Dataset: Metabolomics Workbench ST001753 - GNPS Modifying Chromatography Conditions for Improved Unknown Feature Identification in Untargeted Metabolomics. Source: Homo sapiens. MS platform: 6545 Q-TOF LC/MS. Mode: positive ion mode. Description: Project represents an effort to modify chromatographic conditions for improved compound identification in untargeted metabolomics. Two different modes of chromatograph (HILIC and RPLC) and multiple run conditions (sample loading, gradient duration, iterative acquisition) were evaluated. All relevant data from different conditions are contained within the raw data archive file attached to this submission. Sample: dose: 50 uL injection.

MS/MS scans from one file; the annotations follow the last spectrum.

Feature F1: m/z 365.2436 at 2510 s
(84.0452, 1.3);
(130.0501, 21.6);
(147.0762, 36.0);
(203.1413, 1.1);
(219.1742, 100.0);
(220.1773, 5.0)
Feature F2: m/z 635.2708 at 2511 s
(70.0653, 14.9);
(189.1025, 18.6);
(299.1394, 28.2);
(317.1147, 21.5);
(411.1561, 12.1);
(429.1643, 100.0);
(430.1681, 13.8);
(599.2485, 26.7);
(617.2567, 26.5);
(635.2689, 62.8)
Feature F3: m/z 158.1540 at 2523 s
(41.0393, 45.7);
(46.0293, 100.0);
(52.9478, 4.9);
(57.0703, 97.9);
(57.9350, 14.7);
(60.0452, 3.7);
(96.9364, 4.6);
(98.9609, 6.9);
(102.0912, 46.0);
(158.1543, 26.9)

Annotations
F1 (365.2436): Ion C20H33N2O4+, likely [M+H]+ of C20H32N2O4; structure open. Class: Carboxylic acids and derivatives.
Possible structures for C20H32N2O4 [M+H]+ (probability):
CC(C)(C)c1cc(CNC(CCC(N)=O)C(=O)O)cc(C(C)(C)C)c1O (in silico) 22%
other 78%
Peak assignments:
130.0501 C5H8NO3+
147.0762 C5H11N2O3+
219.1742 C15H23O+
F2 (635.2708): C31H38F3N4O7+ fits the precursor and fragments; [M+H]+ of C31H37F3N4O7. Structure not assigned.
Peak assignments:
70.0653 C4H8N+
429.1643 C22H25N2O7+
599.2485 C31H34F3N4O5+ loss of 2 H2O
617.2567 C31H36F3N4O6+ loss of H2O
635.2689 C31H38F3N4O7+ precursor
F3 (158.1540): Ion C9H20NO+, likely [M+H]+ of C9H19NO; structure open. Class: Carboxylic acids and derivatives.
Peak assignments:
41.0393 C3H5+
46.0293 CH4NO+
57.0703 C4H9+
102.0912 C5H12NO+ loss of C4H8
158.1543 C9H20NO+ precursor
